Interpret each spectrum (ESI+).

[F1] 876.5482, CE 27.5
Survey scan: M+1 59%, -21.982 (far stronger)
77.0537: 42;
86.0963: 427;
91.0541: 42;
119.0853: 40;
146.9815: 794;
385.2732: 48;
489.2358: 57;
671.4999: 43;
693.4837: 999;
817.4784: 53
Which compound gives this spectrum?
Likely formula C50H80NO8P ([M+Na]+, ion C50H80NNaO8P+). Confidence 0.96. It comes off at 13.8 min.
Fragment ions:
- 817.4784: C47H71NaO8P+ (loss of C3H9N)
- 489.2358: C25H39NaO6P+
- 385.2732: C25H37O3+
- 146.9815: C2H5NaO4P+
- 91.0541: C7H7+
- 86.0963: C5H12N+

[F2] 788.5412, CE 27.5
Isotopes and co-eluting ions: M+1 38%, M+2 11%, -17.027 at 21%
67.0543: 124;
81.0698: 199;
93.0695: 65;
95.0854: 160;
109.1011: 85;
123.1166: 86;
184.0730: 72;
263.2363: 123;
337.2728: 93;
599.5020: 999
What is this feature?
Level 3: PG 36:4 | C42H75O10P | [M+NH4]+. It comes off at 13.8 min.
Fragment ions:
- 599.5020: C39H67O4+
- 337.2728: C21H37O3+
- 263.2363: C18H31O+
- 123.1166: C9H15+
- 109.1011: C8H13+
- 95.0854: C7H11+
- 93.0695: C7H9+
- 81.0698: C6H9+
- 67.0543: C5H7+

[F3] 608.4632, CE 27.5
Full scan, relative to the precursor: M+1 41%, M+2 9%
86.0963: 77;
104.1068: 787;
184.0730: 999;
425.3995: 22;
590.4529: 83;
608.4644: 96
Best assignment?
Fragments are those of a lysophosphatidylcholine. Mass fits LPC 24:0, C32H66NO7P, as [M+H]+. It comes off at 13.8 min.
Fragment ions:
- 608.4644: precursor
- 590.4529: C32H65NO6P+ (loss of H2O)
- 104.1068: C5H14NO+
- 86.0963: C5H12N+

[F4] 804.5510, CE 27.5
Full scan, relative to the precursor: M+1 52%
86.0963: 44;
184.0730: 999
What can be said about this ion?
Likely formula C46H78NO8P ([M+H]+, ion C46H79NO8P+). Confidence 0.98. It comes off at 13.8 min.
Fragment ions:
- 86.0963: C5H12N+

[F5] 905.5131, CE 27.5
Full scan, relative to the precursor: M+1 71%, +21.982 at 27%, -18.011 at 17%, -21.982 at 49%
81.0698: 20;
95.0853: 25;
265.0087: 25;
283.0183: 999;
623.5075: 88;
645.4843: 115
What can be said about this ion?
Lipid PI 38:6 (C47H79O13P, [M+Na]+); chains and positions are not fixed. Confidence 0.98. It comes off at 13.8 min.
Fragment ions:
- 623.5075: C34H71O9+
- 283.0183: C6H13NaO9P+

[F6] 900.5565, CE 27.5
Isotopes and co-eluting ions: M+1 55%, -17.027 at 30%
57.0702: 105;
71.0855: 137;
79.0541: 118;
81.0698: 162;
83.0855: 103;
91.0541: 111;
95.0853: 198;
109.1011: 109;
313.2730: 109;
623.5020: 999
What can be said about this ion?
Fragments are those of a phosphatidylinositol. Mass fits PI 38:6, C47H79O13P, as [M+NH4]+. It comes off at 13.9 min.
Fragment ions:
- 313.2730: C19H37O3+
- 109.1011: C8H13+
- 95.0853: C7H11+
- 91.0541: C7H7+
- 83.0855: C6H11+
- 81.0698: C6H9+
- 79.0541: C6H7+
- 71.0855: C5H11+
- 57.0702: C4H9+

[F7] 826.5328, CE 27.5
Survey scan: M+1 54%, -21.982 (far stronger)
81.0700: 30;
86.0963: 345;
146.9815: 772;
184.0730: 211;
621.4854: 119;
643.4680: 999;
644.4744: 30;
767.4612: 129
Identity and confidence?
Likely formula C46H78NO8P ([M+Na]+, ion C46H78NNaO8P+). Class: Glycerophospholipids. Confidence 0.97. It comes off at 13.9 min.
Fragment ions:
- 767.4612: C43H69NaO8P+ (loss of C3H9N)
- 146.9815: C2H5NaO4P+
- 86.0963: C5H12N+

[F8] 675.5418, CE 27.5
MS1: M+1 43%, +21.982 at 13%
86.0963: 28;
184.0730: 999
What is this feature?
Likely formula C37H75N2O6P ([M+H]+, ion C37H76N2O6P+). Confidence 0.95. It comes off at 14.0 min.

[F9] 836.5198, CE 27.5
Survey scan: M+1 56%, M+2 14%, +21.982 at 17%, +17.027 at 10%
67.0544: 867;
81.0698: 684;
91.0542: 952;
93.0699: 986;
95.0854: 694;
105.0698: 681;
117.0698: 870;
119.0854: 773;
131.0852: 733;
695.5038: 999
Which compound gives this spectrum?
Ion formula C49H75NO8P+; adduct and structure open. Class: Glycerophospholipids. Confidence 0.95. It comes off at 14.0 min.
Fragment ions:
- 695.5038: C47H67O4+
- 131.0852: C10H11+
- 119.0854: C9H11+
- 117.0698: C9H9+
- 105.0698: C8H9+
- 95.0854: C7H11+
- 93.0699: C7H9+
- 91.0542: C7H7+
- 81.0698: C6H9+
- 67.0544: C5H7+

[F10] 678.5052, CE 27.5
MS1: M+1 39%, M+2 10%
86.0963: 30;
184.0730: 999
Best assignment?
Likely formula C36H72NO8P ([M+H]+, ion C36H73NO8P+). Class: Glycerophospholipids. Confidence 1.00. It comes off at 14.0 min.

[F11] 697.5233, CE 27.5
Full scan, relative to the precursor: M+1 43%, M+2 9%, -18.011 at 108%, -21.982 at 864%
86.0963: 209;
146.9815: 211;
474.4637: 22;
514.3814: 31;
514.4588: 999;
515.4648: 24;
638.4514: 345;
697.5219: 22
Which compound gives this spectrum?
Lipid SM 32:1;O2 (C37H75N2O6P, [M+Na]+); chains and positions are not fixed. Confidence 0.97. It comes off at 14.0 min.
Fragment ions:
- 697.5219: precursor
- 638.4514: C34H66NNaO6P+ (loss of C3H9N)
- 514.4588: C32H61NNaO2+
- 146.9815: C2H5NaO4P+
- 86.0963: C5H12N+

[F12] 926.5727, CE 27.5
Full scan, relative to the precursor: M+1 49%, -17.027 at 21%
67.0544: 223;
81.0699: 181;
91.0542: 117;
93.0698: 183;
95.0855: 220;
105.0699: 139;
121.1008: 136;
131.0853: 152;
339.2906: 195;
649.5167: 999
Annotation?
Lipid: PI 40:7 (C49H81O13P, [M+NH4]+). It comes off at 14.1 min.
Fragment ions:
- 339.2906: C24H37N+•
- 131.0853: C10H11+
- 121.1008: C9H13+
- 105.0699: C8H9+
- 95.0855: C7H11+
- 93.0698: C7H9+
- 91.0542: C7H7+
- 81.0699: C6H9+
- 67.0544: C5H7+

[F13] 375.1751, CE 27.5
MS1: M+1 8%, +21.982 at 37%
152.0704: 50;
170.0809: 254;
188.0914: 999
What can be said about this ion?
Ion formula C16H27N2O8+; adduct and structure open. Confidence 0.97. It comes off at 14.1 min.
Fragment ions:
- 188.0914: C8H14NO4+
- 170.0809: C8H12NO3+
- 152.0704: C8H10NO2+

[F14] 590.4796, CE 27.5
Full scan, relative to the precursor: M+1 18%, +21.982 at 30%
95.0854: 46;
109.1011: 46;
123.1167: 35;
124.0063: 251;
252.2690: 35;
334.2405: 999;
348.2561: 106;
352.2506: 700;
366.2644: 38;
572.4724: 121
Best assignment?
Level 3: C33H67NO5S | [M+H]+ | C(CCC)CCCCCCCCCCC(=O)NC(CS(=O)(=O)O)C(O)CCCCCCCCCCCCCCC or isomer Chain, branch and double-bond positions are not determined. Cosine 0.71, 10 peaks. It comes off at 14.1 min.
Fragment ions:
- 352.2506: C17H38NO4S+
- 348.2561: C18H38NO3S+
- 334.2405: C17H36NO3S+
- 252.2690: C17H34N+
- 124.0063: C2H6NO3S+
- 123.1167: C9H15+
- 109.1011: C8H13+
- 95.0854: C7H11+

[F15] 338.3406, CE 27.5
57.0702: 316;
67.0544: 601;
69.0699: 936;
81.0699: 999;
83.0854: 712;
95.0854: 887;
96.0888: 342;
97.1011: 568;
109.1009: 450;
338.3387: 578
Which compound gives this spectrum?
Level 3: C22H43NO | [M+H]+ | FA 22:1 amide or isomer. It comes off at 14.1 min.
Fragment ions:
- 338.3387: precursor
- 109.1009: C8H13+
- 97.1011: C7H13+
- 95.0854: C7H11+
- 83.0854: C6H11+
- 81.0699: C6H9+
- 69.0699: C5H9+
- 67.0544: C5H7+
- 57.0702: C4H9+

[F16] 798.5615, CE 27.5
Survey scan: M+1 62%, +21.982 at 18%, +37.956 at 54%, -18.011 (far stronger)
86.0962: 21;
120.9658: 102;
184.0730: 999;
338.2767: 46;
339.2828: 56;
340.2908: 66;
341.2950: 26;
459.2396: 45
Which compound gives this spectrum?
Lipid PC 36:4;O (C44H80NO9P, [M+H]+); chains and positions are not fixed. Confidence 0.90. It comes off at 14.1 min.

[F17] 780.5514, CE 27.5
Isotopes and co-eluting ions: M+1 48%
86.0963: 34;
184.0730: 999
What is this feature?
Likely formula C44H78NO8P ([M+H]+, ion C44H79NO8P+). Confidence 1.00. It comes off at 14.1 min.

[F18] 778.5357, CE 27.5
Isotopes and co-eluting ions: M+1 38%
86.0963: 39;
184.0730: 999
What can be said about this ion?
Ion formula C44H77NO8P+; adduct and structure open. Class: Glycerophospholipids. Confidence 0.95. It comes off at 14.1 min.

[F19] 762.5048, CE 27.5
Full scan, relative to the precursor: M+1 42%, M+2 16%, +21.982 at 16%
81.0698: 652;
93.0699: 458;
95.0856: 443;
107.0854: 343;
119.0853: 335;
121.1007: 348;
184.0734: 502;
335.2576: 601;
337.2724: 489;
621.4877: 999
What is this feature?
Ion formula C43H73NO8P+; adduct and structure open. Class: Glycerophospholipids. Confidence 0.99. It comes off at 14.2 min.
Fragment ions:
- 621.4877: C41H65O4+
- 337.2724: C21H37O3+
- 335.2576: C21H35O3+
- 121.1007: C9H13+
- 119.0853: C9H11+
- 107.0854: C8H11+
- 95.0856: C7H11+
- 93.0699: C7H9+
- 81.0698: C6H9+

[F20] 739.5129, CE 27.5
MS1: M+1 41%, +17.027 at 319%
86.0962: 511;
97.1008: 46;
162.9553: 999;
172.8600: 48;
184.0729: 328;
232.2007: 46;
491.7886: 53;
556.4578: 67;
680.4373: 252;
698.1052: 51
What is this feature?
Lipid SM 34:2;O2 (C39H77N2O6P, [M+K]+); chains and positions are not fixed. Another ion of the same compound would help confirm this. Confidence 0.91. It comes off at 14.2 min.
Fragment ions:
- 162.9553: C2H5KO4P+
- 97.1008: C7H13+
- 86.0962: C5H12N+

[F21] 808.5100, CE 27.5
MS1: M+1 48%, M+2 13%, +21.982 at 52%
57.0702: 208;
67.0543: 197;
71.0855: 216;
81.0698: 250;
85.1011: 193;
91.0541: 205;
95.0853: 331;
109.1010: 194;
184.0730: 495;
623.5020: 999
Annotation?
Level 3: PS 38:6 | C44H74NO10P | [M+H]+. It comes off at 14.2 min.
Fragment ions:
- 109.1010: C8H13+
- 95.0853: C7H11+
- 91.0541: C7H7+
- 85.1011: C6H13+
- 81.0698: C6H9+
- 71.0855: C5H11+
- 67.0543: C5H7+
- 57.0702: C4H9+

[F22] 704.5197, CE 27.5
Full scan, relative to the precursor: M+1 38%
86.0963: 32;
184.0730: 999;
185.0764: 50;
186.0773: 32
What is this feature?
Lipid PC 30:1 (C38H74NO8P, [M+H]+); chains and positions are not fixed. Confidence 0.98. It comes off at 14.2 min.

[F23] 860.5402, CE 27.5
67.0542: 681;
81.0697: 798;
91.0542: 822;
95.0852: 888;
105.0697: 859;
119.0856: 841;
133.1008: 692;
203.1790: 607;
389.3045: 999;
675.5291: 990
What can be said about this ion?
Likely formula C48H78NO10P ([M+H]+, ion C48H79NO10P+). Confidence 0.99. It comes off at 14.2 min.
Fragment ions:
- 389.3045: C25H41O3+
- 203.1790: C15H23+
- 133.1008: C10H13+
- 119.0856: C9H11+
- 105.0697: C8H9+
- 95.0852: C7H11+
- 91.0542: C7H7+
- 81.0697: C6H9+
- 67.0542: C5H7+

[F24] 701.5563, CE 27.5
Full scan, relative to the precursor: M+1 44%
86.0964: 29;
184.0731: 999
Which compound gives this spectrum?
Lipid SM 34:2;O2 (C39H77N2O6P, [M+H]+); chains and positions are not fixed. Confidence 0.99. It comes off at 14.3 min.

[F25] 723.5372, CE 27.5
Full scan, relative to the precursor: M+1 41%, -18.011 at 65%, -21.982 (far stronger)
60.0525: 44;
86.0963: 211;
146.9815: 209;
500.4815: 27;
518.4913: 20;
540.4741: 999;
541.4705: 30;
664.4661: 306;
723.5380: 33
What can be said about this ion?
Lipid SM 34:2;O2 (C39H77N2O6P, [M+Na]+); chains and positions are not fixed. Confidence 0.99. It comes off at 14.3 min.
Fragment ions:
- 723.5380: precursor
- 664.4661: C36H68NNaO6P+ (loss of C3H9N)
- 540.4741: C34H63NNaO2+
- 146.9815: C2H5NaO4P+
- 86.0963: C5H12N+

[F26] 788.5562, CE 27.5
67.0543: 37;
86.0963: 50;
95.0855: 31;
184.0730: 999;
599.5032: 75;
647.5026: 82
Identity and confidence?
Level 3: PC O-38:8 | C46H78NO7P | [M+H]+. It comes off at 14.4 min.
Fragment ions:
- 647.5026: C43H67O4+
- 599.5032: C39H67O4+
- 86.0963: C5H12N+

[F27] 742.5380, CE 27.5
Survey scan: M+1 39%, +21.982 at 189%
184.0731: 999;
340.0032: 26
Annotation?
Ion formula C41H77NO8P+; adduct and structure open. Class: Glycerophospholipids. Confidence 0.92. It comes off at 14.5 min.

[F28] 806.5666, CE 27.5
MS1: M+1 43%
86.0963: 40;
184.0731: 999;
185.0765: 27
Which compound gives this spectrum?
Lipid PC 38:6 (C46H80NO8P, [M+H]+); chains and positions are not fixed. Confidence 0.96. It comes off at 14.5 min.

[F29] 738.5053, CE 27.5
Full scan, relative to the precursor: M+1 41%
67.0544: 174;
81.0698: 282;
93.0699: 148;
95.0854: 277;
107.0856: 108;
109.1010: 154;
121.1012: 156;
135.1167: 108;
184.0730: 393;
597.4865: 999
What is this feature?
Ion formula C41H73NO8P+; adduct and structure open. Confidence 1.00. It comes off at 14.5 min.
Fragment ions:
- 597.4865: C39H65O4+
- 135.1167: C10H15+
- 121.1012: C9H13+
- 109.1010: C8H13+
- 107.0856: C8H11+
- 95.0854: C7H11+
- 93.0699: C7H9+
- 81.0698: C6H9+
- 67.0544: C5H7+

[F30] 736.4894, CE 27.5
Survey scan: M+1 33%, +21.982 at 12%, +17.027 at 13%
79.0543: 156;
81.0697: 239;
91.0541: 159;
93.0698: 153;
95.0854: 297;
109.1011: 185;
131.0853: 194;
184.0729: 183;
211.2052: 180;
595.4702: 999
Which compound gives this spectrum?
Ion formula C41H71NO8P+; adduct and structure open. Confidence 1.00. It comes off at 14.5 min.
Fragment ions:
- 595.4702: C39H63O4+
- 211.2052: C14H27O+
- 131.0853: C10H11+
- 109.1011: C8H13+
- 95.0854: C7H11+
- 93.0698: C7H9+
- 91.0541: C7H7+
- 81.0697: C6H9+
- 79.0543: C6H7+

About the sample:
Acquired on: Thermo Q Exactive Orbitrap
Run type: pooled QC
Method: positive mode
Sample metadata: genotype: CHCHD10 S55L Het; chromatography: Reversed phase; Imtakt Cadenza CD-C18 (150 x 2.1mm, 3um); material: Heart
Data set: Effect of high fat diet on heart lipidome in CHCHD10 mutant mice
